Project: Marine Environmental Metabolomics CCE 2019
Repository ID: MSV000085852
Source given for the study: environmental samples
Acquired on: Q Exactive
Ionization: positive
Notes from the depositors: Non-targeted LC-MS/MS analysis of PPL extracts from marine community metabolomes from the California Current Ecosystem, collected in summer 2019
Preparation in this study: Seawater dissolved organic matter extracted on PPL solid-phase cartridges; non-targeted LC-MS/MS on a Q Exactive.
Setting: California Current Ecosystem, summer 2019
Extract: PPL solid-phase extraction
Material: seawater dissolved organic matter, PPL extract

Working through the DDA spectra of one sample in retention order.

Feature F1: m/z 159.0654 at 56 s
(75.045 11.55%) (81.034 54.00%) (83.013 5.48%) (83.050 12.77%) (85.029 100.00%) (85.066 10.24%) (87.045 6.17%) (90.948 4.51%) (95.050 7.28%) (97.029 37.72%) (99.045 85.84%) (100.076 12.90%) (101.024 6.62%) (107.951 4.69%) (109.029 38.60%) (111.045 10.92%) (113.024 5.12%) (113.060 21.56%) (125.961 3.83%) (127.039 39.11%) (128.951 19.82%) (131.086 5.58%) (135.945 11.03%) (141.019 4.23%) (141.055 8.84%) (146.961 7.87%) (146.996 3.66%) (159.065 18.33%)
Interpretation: Ion formula C7H11O4+; adduct and structure open. May be an in-source fragment.
Fragment ions: 75.045: C3H7O2+ (C4H4O2 lost) | 81.034: C5H5O+ (C2H6O3 lost) | 83.013: C4H3O2+ (C3H8O2 lost) | 83.050: C5H7O+ (C2H4O3 lost) | 85.029: C4H5O2+ (C3H6O2 lost) | 85.066: C5H9O+ (C2H2O3 lost) | 87.045: C4H7O2+ (C3H4O2 lost) | 95.050: C6H7O+ (CH2O2 + H2O lost) | 97.029: C5H5O2+ (C2H6O2 lost) | 99.045: C5H7O2+ (C2H4O2 lost) | 101.024: C4H5O3+ (C3H6O lost) | 109.029: C6H5O2+ (CH6O2 lost) | 111.045: C6H7O2+ (CH4O2 lost) | 113.024: C5H5O3+ (C2H6O lost) | 113.060: C6H9O2+ (CH2O2 lost) | 127.039: C6H7O3+ (CH4O lost) | 141.055: C7H9O3+ (H2O lost) | 159.065: C7H11O4+ (precursor)

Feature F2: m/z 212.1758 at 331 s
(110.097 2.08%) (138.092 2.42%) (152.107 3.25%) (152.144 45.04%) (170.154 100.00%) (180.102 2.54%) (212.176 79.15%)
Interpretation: Likely formula C11H21N3O ([M+H]+, ion C11H22N3O+).
Fragment ions: 152.144: C10H18N+ (CH4N2O lost) | 170.154: C10H20NO+ (CH2N2 lost) | 212.176: C11H22N3O+ (precursor)

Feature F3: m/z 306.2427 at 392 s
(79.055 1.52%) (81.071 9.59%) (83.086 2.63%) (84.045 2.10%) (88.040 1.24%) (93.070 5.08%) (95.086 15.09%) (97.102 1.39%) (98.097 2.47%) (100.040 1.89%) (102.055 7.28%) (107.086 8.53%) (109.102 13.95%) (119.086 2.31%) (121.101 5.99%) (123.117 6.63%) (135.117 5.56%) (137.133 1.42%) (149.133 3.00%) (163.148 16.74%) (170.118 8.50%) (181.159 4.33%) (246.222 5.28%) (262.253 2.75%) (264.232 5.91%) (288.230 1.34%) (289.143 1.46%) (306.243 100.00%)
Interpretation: Ion formula C19H32NO2+; adduct and structure open.
Fragment ions: 79.055: C6H7+ | 81.071: C6H9+ | 83.086: C6H11+ | 84.045: C4H6NO+ | 88.040: C3H6NO2+ | 93.070: C7H9+ | 95.086: C7H11+ | 97.102: C7H13+ | 98.097: C6H12N+ | 100.040: C4H6NO2+ | 102.055: C4H8NO2+ | 107.086: C8H11+ (C11H21NO2 lost) | 109.102: C8H13+ (C11H19NO2 lost) | 119.086: C9H11+ (C10H21NO2 lost) | 121.101: C9H13+ (C10H19NO2 lost) | 123.117: C9H15+ (C10H17NO2 lost) | 135.117: C10H15+ (C9H17NO2 lost) | 137.133: C10H17+ (C9H15NO2 lost) | 149.133: C11H17+ (C8H15NO2 lost) | 163.148: C12H19+ (C7H13NO2 lost) | 170.118: C9H16NO2+ (C10H16 lost) | 181.159: C12H21O+ (C7H11NO lost) | 246.222: C17H28N+ (C2H4O2 lost) | 262.253: C18H32N+ (CO2 lost) | 306.243: C19H32NO2+ (precursor)

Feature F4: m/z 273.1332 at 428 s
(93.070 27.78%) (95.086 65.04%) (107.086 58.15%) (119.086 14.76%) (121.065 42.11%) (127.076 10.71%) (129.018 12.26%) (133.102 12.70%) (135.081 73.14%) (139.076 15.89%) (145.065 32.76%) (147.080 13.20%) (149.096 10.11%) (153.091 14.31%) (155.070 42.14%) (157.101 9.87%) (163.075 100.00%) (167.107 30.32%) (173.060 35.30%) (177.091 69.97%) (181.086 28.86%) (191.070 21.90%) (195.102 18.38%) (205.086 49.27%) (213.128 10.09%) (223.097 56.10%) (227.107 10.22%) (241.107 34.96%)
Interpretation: Likely formula C13H20O6 ([M+H]+, ion C13H21O6+).
Fragment ions: 93.070: C7H9+ (C6H12O6 lost) | 95.086: C7H11+ (C6H10O6 lost) | 107.086: C8H11+ (C5H10O6 lost) | 119.086: C9H11+ (C4H10O6 lost) | 121.065: C8H9O+ (C5H12O5 lost) | 127.076: C7H11O2+ (C6H10O4 lost) | 129.018: C5H5O4+ (C8H16O2 lost) | 133.102: C10H13+ (C3H8O6 lost) | 135.081: C9H11O+ (C4H10O5 lost) | 139.076: C8H11O2+ (C5H10O4 lost) | 145.065: C10H9O+ (C3H12O5 lost) | 147.080: C10H11O+ (C3H10O5 lost) | 149.096: C10H13O+ (C3H8O5 lost) | 153.091: C9H13O2+ (C4H8O4 lost) | 155.070: C8H11O3+ (C5H10O3 lost) | 157.101: C12H13+ (CH8O6 lost) | 163.075: C10H11O2+ (C3H10O4 lost) | 167.107: C10H15O2+ (C3H6O4 lost) | 173.060: C11H9O2+ (C2H12O4 lost) | 177.091: C11H13O2+ (C2H8O4 lost) | 181.086: C10H13O3+ (C3H8O3 lost) | 191.070: C11H11O3+ (C2H10O3 lost) | 195.102: C11H15O3+ (C2H6O3 lost) | 205.086: C12H13O3+ (CH8O3 lost) | 223.097: C12H15O4+ (CH6O2 lost)

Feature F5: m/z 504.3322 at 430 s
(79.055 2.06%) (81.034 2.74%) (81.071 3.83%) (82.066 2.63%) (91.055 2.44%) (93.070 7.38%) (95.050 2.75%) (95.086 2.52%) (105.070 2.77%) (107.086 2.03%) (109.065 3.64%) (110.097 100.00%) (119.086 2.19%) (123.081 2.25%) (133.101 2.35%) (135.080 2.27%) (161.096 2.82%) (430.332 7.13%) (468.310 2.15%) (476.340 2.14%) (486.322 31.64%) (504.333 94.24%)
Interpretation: Ion formula C29H46NO6+; adduct and structure open.
Fragment ions: 93.070: C7H9+ | 110.097: C7H12N+ | 430.332: C27H44NO3+ (C2H2O3 lost) | 486.322: C29H44NO5+ (H2O lost) | 504.333: C29H46NO6+ (precursor)

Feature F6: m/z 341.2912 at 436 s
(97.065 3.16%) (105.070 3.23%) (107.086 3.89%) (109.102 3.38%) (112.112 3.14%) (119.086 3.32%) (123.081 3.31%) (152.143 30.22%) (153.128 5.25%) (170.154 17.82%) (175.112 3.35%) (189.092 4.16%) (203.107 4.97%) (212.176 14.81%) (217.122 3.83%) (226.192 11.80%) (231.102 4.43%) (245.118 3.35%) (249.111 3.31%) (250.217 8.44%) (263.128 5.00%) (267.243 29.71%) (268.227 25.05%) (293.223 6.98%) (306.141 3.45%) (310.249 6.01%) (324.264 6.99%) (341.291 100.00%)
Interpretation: Ion formula C18H37N4O2+; adduct and structure open.
Fragment ions: 97.065: C6H9O+ | 105.070: C8H9+ | 107.086: C8H11+ | 109.102: C8H13+ | 112.112: C7H14N+ | 119.086: C9H11+ | 123.081: C8H11O+ | 152.143: C10H18N+ (C8H19N3O2 lost) | 153.128: C10H17O+ (C8H20N4O lost) | 170.154: C10H20NO+ (C8H17N3O lost) | 175.112: C12H15O+ (C6H22N4O lost) | 212.176: C11H22N3O+ (C7H15NO lost) | 226.192: C12H24N3O+ (C6H13NO lost) | 250.217: C16H28NO+ (C2H9N3O lost) | 341.291: C18H37N4O2+ (precursor)

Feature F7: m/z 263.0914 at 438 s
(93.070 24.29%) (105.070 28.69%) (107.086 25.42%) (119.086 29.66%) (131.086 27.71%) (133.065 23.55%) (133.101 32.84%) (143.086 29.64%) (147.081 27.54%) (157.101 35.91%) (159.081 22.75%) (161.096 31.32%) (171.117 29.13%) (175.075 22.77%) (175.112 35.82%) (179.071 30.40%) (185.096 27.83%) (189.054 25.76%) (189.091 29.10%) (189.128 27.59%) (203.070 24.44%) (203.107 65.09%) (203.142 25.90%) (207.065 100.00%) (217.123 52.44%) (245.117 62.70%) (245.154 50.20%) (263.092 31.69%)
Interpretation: Ion formula C14H15O5+; adduct and structure open.
Fragment ions: 93.070: C7H9+ (C7H6O5 lost) | 105.070: C8H9+ (C6H6O5 lost) | 107.086: C8H11+ (C6H4O5 lost) | 119.086: C9H11+ (C5H4O5 lost) | 131.086: C10H11+ (C4H4O5 lost) | 133.065: C9H9O+ (C5H6O4 lost) | 133.101: C10H13+ (C4H2O5 lost) | 143.086: C11H11+ (C3H4O5 lost) | 147.081: C10H11O+ (C4H4O4 lost) | 157.101: C12H13+ (C2H2O5 lost) | 159.081: C11H11O+ (C3H4O4 lost) | 161.096: C11H13O+ (C3H2O4 lost) | 175.075: C11H11O2+ (C3H4O3 lost) | 175.112: C12H15O+ (C2O4 lost) | 179.071: C10H11O3+ (C4H4O2 lost) | 185.096: C13H13O+ (CH2O4 lost) | 189.091: C12H13O2+ (C2H2O3 lost) | 207.065: C11H11O4+ (C3H4O lost) | 263.092: C14H15O5+ (precursor)

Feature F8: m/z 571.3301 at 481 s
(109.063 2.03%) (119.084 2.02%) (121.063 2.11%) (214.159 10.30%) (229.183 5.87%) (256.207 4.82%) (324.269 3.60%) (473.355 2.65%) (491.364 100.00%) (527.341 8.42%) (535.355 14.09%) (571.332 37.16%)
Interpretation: Unassigned.

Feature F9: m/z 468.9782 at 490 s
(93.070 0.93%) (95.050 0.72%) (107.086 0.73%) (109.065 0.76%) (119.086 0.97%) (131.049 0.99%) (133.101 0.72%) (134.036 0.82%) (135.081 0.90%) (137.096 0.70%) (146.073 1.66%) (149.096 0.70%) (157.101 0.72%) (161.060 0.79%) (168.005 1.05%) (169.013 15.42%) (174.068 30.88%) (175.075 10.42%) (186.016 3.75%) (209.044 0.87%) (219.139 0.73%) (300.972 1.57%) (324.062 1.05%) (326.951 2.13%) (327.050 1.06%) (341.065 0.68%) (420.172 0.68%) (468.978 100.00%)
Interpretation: No annotation.

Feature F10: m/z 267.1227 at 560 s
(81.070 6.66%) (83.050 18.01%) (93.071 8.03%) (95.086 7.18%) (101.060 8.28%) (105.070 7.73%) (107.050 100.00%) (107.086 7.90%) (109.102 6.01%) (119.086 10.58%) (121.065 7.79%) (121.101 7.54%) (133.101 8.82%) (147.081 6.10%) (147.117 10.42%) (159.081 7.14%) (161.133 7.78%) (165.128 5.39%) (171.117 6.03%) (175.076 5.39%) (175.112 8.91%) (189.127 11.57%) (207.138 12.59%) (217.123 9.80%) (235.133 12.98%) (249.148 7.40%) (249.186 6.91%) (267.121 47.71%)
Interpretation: Ion formula C14H19O5+; adduct and structure open.
Fragment ions: 81.070: C6H9+ (C8H10O5 lost) | 83.050: C5H7O+ (C9H12O4 lost) | 93.071: C7H9+ (C7H10O5 lost) | 95.086: C7H11+ (C7H8O5 lost) | 101.060: C5H9O2+ (C9H10O3 lost) | 105.070: C8H9+ (C6H10O5 lost) | 107.050: C7H7O+ (C7H12O4 lost) | 107.086: C8H11+ (C6H8O5 lost) | 109.102: C8H13+ (C6H6O5 lost) | 119.086: C9H11+ (C5H8O5 lost) | 121.065: C8H9O+ (C6H10O4 lost) | 121.101: C9H13+ (C5H6O5 lost) | 133.101: C10H13+ (C4H6O5 lost) | 147.081: C10H11O+ (C4H8O4 lost) | 147.117: C11H15+ (C3H4O5 lost) | 159.081: C11H11O+ (C3H8O4 lost) | 161.133: C12H17+ (C2H2O5 lost) | 165.128: C11H17O+ (C3H2O4 lost) | 171.117: C13H15+ (CH4O5 lost) | 175.076: C11H11O2+ (C3H8O3 lost) | 175.112: C12H15O+ (C2H4O4 lost) | 189.127: C13H17O+ (CH2O4 lost) | 267.121: C14H19O5+ (precursor)

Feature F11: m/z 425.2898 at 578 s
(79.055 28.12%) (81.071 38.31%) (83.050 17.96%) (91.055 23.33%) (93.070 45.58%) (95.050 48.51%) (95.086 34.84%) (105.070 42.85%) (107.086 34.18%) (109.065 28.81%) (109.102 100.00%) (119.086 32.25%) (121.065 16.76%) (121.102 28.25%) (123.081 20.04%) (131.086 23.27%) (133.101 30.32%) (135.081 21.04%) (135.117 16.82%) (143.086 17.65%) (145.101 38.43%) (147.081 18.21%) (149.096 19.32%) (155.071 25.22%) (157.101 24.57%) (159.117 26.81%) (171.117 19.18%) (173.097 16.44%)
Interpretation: Likely formula C24H40O6 ([M+H]+, ion C24H41O6+).
Fragment ions: 79.055: C6H7+ | 81.071: C6H9+ | 83.050: C5H7O+ | 91.055: C7H7+ | 93.070: C7H9+ | 95.050: C6H7O+ | 95.086: C7H11+ | 105.070: C8H9+ | 107.086: C8H11+ | 109.065: C7H9O+ | 109.102: C8H13+ | 119.086: C9H11+ | 121.065: C8H9O+ | 121.102: C9H13+ | 123.081: C8H11O+ | 131.086: C10H11+ | 133.101: C10H13+ | 135.081: C9H11O+ | 135.117: C10H15+ | 143.086: C11H11+ | 147.081: C10H11O+ | 149.096: C10H13O+ | 155.071: C8H11O3+ | 157.101: C12H13+ | 159.117: C12H15+ | 171.117: C13H15+ | 173.097: C12H13O+

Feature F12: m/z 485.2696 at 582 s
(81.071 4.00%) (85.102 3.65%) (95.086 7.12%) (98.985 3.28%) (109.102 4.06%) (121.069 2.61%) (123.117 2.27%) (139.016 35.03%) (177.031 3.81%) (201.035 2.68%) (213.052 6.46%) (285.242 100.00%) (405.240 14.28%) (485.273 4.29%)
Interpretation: No annotation.

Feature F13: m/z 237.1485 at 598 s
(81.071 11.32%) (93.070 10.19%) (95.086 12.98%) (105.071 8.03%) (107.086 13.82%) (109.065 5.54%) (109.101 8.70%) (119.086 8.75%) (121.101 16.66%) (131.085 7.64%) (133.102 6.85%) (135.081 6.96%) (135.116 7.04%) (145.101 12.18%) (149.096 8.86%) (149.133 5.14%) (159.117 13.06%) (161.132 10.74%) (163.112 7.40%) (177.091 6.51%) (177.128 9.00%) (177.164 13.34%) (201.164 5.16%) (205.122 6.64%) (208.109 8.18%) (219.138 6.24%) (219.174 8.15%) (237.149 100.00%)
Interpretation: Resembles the [M+H]+ spectrum of 3a-hydroxy-3,5a,9-trimethyl-2H,3H,3aH,4H,5H,5aH,6H,7H,8H,9bH-naphtho[1,2-b]furan-2-one (CC1=C2C3OC(=O)C(C)C3(O)CCC2(C)CCC1, m/z 251.1642); the precursor differs by -CH2. (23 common, 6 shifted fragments) That gives C14H20O3 ([M+H]+). The link is tentative.
Fragment ions: 81.071: C6H9+ (C8H12O3 lost) | 93.070: C7H9+ (C7H12O3 lost) | 95.086: C7H11+ (C7H10O3 lost) | 105.071: C8H9+ (C6H12O3 lost) | 107.086: C8H11+ (C6H10O3 lost) | 109.065: C7H9O+ (C7H12O2 lost) | 109.101: C8H13+ (C6H8O3 lost) | 119.086: C9H11+ (C5H10O3 lost) | 121.101: C9H13+ (C5H8O3 lost) | 131.085: C10H11+ (C4H10O3 lost) | 133.102: C10H13+ (C4H8O3 lost) | 135.081: C9H11O+ (C5H10O2 lost) | 149.096: C10H13O+ (C4H8O2 lost) | 149.133: C11H17+ (C3H4O3 lost) | 159.117: C12H15+ (C2H6O3 lost) | 161.132: C12H17+ (C2H4O3 lost) | 163.112: C11H15O+ (C3H6O2 lost) | 177.128: C12H17O+ (C2H4O2 lost) | 219.138: C14H19O2+ (H2O lost) | 237.149: C14H21O3+ (precursor)

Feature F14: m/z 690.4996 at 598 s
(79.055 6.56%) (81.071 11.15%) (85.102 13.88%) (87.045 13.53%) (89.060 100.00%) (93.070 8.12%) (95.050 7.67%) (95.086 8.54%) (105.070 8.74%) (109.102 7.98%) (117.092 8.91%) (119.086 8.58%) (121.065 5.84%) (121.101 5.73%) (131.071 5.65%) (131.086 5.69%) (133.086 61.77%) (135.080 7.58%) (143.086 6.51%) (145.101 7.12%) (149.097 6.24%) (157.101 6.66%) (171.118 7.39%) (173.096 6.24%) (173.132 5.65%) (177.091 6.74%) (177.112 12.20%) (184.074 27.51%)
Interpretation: Likely formula C33H68O13 ([M+NH4]+, ion C33H72NO13+). Class: Organooxygen compounds.
Fragment ions: 79.055: C6H7+ | 81.071: C6H9+ | 85.102: C6H13+ | 87.045: C4H7O2+ | 89.060: C4H9O2+ | 93.070: C7H9+ | 95.050: C6H7O+ | 95.086: C7H11+ | 105.070: C8H9+ | 109.102: C8H13+ | 117.092: C6H13O2+ | 119.086: C9H11+ | 121.065: C8H9O+ | 121.101: C9H13+ | 131.071: C6H11O3+ | 131.086: C10H11+ | 133.086: C6H13O3+ | 135.080: C9H11O+ | 143.086: C11H11+ | 149.097: C10H13O+ | 157.101: C12H13+ | 171.118: C13H15+ | 173.096: C12H13O+ | 173.132: C13H17+ | 177.091: C11H13O2+ | 177.112: C8H17O4+ | 184.074: C9H12O4+•
Structure candidates for C33H68O13 [M+NH4]+, most likely first: 49% CCCCCCCCCOCCOCCOCCOCCOCCOCCOCCOCCOCCOCCOCCOCCO | 51% something else

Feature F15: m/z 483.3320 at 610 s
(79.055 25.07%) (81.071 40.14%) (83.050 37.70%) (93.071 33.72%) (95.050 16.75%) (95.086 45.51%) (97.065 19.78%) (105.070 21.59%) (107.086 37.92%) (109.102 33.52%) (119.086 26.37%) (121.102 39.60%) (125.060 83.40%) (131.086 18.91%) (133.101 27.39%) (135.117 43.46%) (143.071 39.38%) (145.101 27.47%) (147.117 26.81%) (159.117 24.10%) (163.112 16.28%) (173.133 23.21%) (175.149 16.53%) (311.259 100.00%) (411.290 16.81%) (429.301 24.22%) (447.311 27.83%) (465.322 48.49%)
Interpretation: Ion formula C27H47O7+; adduct and structure open.
Fragment ions: 79.055: C6H7+ | 81.071: C6H9+ | 83.050: C5H7O+ | 93.071: C7H9+ | 95.050: C6H7O+ | 95.086: C7H11+ | 97.065: C6H9O+ | 105.070: C8H9+ | 107.086: C8H11+ | 109.102: C8H13+ | 119.086: C9H11+ | 121.102: C9H13+ | 125.060: C7H9O2+ | 131.086: C10H11+ | 133.101: C10H13+ | 135.117: C10H15+ | 143.071: C7H11O3+ | 147.117: C11H15+ | 159.117: C12H15+ | 163.112: C11H15O+ | 173.133: C13H17+ | 175.149: C13H19+ | 311.259: C19H35O3+ (C8H12O4 lost) | 429.301: C27H41O4+ (3 H2O lost) | 465.322: C27H45O6+ (H2O lost)

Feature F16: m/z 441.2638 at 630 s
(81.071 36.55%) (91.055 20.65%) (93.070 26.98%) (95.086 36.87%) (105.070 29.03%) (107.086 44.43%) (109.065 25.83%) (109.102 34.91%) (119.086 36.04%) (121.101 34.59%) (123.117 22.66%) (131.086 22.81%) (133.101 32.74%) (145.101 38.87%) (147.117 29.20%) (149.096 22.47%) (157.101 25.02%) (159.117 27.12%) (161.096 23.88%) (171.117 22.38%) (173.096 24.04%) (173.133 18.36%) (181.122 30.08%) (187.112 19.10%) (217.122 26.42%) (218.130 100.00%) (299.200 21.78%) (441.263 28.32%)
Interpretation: Ion formula C27H37O5+; adduct and structure open.
Fragment ions: 81.071: C6H9+ | 91.055: C7H7+ | 93.070: C7H9+ | 95.086: C7H11+ | 105.070: C8H9+ | 107.086: C8H11+ | 109.065: C7H9O+ | 109.102: C8H13+ | 119.086: C9H11+ | 121.101: C9H13+ | 123.117: C9H15+ | 131.086: C10H11+ | 133.101: C10H13+ | 147.117: C11H15+ | 149.096: C10H13O+ | 157.101: C12H13+ | 159.117: C12H15+ | 161.096: C11H13O+ | 171.117: C13H15+ | 173.096: C12H13O+ | 173.133: C13H17+ | 181.122: C11H17O2+ | 187.112: C13H15O+ | 217.122: C14H17O2+ | 218.130: C14H18O2+• | 441.263: C27H37O5+ (precursor)

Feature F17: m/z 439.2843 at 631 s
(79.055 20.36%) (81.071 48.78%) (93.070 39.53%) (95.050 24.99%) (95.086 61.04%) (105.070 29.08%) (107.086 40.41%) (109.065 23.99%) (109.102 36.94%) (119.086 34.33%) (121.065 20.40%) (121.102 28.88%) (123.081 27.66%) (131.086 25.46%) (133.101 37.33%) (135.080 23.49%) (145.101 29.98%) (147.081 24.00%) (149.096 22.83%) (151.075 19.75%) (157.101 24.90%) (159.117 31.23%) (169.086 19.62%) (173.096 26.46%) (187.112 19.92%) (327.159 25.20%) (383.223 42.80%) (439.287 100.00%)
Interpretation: Likely formula C28H38O4 ([M+H]+, ion C28H39O4+).
Fragment ions: 79.055: C6H7+ | 81.071: C6H9+ | 93.070: C7H9+ | 95.050: C6H7O+ | 95.086: C7H11+ | 105.070: C8H9+ | 107.086: C8H11+ | 109.065: C7H9O+ | 109.102: C8H13+ | 119.086: C9H11+ | 121.065: C8H9O+ | 121.102: C9H13+ | 123.081: C8H11O+ | 131.086: C10H11+ | 133.101: C10H13+ | 135.080: C9H11O+ | 147.081: C10H11O+ | 149.096: C10H13O+ | 151.075: C9H11O2+ | 157.101: C12H13+ | 159.117: C12H15+ | 169.086: C9H13O3+ | 173.096: C12H13O+ | 187.112: C13H15O+ | 383.223: C24H31O4+ (C4H8 lost) | 439.287: C28H39O4+ (precursor)

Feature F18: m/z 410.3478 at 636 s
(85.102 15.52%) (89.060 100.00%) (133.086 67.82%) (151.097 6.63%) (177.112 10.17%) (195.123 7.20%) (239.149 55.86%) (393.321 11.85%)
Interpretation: Likely formula C21H44O6 ([M+NH4]+, ion C21H48NO6+). Class: Organooxygen compounds.
Fragment ions: 85.102: C6H13+ | 151.097: C6H15O4+ | 195.123: C8H19O5+ | 239.149: C10H23O6+ (C11H25N lost)
Structure candidates for C21H44O6 [M+NH4]+, most likely first: 23% 2-[2-[2-[2-(2-undecoxyethoxy)ethoxy]ethoxy]ethoxy]ethanol, CCCCCCCCCCCOCCOCCOCCOCCOCCO | 13% CCCCCCCCCC(C)OCCOCCOCCOCCOCCO | 64% something else

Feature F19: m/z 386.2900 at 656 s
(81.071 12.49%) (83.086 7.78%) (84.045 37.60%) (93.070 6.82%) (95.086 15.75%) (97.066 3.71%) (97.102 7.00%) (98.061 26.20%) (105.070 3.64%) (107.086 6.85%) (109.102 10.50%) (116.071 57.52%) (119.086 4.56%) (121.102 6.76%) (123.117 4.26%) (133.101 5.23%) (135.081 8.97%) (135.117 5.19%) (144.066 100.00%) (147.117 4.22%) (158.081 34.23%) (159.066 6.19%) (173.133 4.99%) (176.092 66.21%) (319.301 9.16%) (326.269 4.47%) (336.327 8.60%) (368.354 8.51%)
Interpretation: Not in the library, but it fragments like aminoadipic-acid-C14:0 (CCCCCCCCCCCCCC(=O)NC(CCCC(=O)O)C(=O)O) offset by +14.0157 = +CH2. (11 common, 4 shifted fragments) That gives C21H39NO5 ([M+H]+). Likely change: one more CH2 (methylated form or homolog). The link is tentative.
Fragment ions: 81.071: C6H9+ | 83.086: C6H11+ | 84.045: C4H6NO+ | 95.086: C7H11+ | 97.102: C7H13+ | 98.061: C5H8NO+ | 109.102: C8H13+ | 116.071: C5H10NO2+ | 123.117: C9H15+ | 144.066: C6H10NO3+ | 158.081: C7H12NO3+ | 159.066: C7H11O4+ | 176.092: C7H14NO4+

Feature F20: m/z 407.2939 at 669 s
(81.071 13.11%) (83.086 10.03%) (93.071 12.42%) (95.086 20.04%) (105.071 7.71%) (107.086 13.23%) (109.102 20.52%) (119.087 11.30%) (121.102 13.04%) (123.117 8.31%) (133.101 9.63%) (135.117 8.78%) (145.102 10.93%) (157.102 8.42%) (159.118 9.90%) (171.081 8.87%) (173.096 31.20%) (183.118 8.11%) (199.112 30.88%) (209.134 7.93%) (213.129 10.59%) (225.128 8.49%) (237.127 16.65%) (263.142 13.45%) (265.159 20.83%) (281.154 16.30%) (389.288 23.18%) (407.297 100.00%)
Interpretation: Ion formula C28H39O2+; adduct and structure open.
Fragment ions: 81.071: C6H9+ | 83.086: C6H11+ | 93.071: C7H9+ | 95.086: C7H11+ | 105.071: C8H9+ | 107.086: C8H11+ | 109.102: C8H13+ | 119.087: C9H11+ | 121.102: C9H13+ | 123.117: C9H15+ | 133.101: C10H13+ | 135.117: C10H15+ | 157.102: C12H13+ | 159.118: C12H15+ | 171.081: C12H11O+ | 173.096: C12H13O+ | 183.118: C14H15+ | 199.112: C14H15O+ | 209.134: C16H17+ (C12H22O2 lost) | 213.129: C15H17O+ (C13H22O lost) | 225.128: C16H17O+ (C12H22O lost) | 281.154: C19H21O2+ (C9H18 lost) | 407.297: C28H39O2+ (precursor)

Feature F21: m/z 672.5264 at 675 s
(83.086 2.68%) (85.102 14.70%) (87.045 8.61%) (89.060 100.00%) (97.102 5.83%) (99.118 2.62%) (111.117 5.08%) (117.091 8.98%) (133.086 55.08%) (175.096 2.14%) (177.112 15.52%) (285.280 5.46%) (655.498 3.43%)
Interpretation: Likely formula C34H70O11 ([M+NH4]+, ion C34H74NO11+). Class: Organooxygen compounds.
Fragment ions: 85.102: C6H13+ | 87.045: C4H7O2+ | 89.060: C4H9O2+ | 97.102: C7H13+ | 111.117: C8H15+ | 117.091: C6H13O2+ | 133.086: C6H13O3+ | 177.112: C8H17O4+ | 285.280: C18H37O2+

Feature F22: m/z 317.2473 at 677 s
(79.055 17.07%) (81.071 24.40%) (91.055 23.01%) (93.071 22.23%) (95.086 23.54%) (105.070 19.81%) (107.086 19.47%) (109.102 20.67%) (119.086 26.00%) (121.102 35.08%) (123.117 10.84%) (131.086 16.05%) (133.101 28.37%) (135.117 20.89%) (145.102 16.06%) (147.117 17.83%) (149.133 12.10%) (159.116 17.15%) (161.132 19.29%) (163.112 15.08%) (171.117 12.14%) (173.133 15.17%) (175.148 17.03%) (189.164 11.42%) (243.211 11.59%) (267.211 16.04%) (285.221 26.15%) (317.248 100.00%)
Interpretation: Ion formula C21H33O2+; adduct and structure open.
Fragment ions: 79.055: C6H7+ | 81.071: C6H9+ | 91.055: C7H7+ | 93.071: C7H9+ | 95.086: C7H11+ | 105.070: C8H9+ | 107.086: C8H11+ | 109.102: C8H13+ | 119.086: C9H11+ (C12H22O2 lost) | 121.102: C9H13+ (C12H20O2 lost) | 123.117: C9H15+ (C12H18O2 lost) | 131.086: C10H11+ (C11H22O2 lost) | 133.101: C10H13+ (C11H20O2 lost) | 135.117: C10H15+ (C11H18O2 lost) | 147.117: C11H15+ (C10H18O2 lost) | 149.133: C11H17+ (C10H16O2 lost) | 159.116: C12H15+ (C9H18O2 lost) | 161.132: C12H17+ (C9H16O2 lost) | 163.112: C11H15O+ (C10H18O lost) | 171.117: C13H15+ (C8H18O2 lost) | 173.133: C13H17+ (C8H16O2 lost) | 175.148: C13H19+ (C8H14O2 lost) | 189.164: C14H21+ (C7H12O2 lost) | 243.211: C18H27+ (C3H6O2 lost) | 317.248: C21H33O2+ (precursor)

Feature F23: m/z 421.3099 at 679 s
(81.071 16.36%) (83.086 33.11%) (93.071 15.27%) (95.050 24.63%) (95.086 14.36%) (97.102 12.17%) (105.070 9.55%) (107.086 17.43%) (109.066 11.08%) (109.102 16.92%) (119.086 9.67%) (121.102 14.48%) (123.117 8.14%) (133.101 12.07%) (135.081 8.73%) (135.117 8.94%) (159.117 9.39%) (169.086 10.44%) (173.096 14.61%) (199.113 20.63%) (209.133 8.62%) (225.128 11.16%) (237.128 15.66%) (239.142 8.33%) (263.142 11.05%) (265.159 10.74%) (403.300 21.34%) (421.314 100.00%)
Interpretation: Ion formula C29H41O2+; adduct and structure open.
Fragment ions: 81.071: C6H9+ | 83.086: C6H11+ | 93.071: C7H9+ | 95.050: C6H7O+ | 95.086: C7H11+ | 97.102: C7H13+ | 105.070: C8H9+ | 107.086: C8H11+ | 109.066: C7H9O+ | 109.102: C8H13+ | 119.086: C9H11+ | 121.102: C9H13+ | 123.117: C9H15+ | 133.101: C10H13+ | 135.081: C9H11O+ | 135.117: C10H15+ | 159.117: C12H15+ | 173.096: C12H13O+ | 199.113: C14H15O+ | 209.133: C16H17+ | 225.128: C16H17O+ (C13H24O lost) | 237.128: C17H17O+ (C12H24O lost) | 265.159: C19H21O+ (C10H20O lost) | 421.314: C29H41O2+ (precursor)

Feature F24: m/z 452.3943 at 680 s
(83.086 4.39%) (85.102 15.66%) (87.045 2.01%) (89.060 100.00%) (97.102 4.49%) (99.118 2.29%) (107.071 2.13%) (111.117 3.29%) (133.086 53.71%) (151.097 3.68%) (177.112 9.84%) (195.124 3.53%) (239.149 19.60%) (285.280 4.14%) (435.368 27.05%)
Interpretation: Likely formula C24H50O6 ([M+NH4]+, ion C24H54NO6+). Class: Organooxygen compounds.
Fragment ions: 83.086: C6H11+ | 85.102: C6H13+ | 97.102: C7H13+ | 239.149: C10H23O6+
Structure candidates for C24H50O6 [M+NH4]+, most likely first: 54% CCCCCCCCCCCCCCOCCOCCOCCOCCOCCO | 46% something else
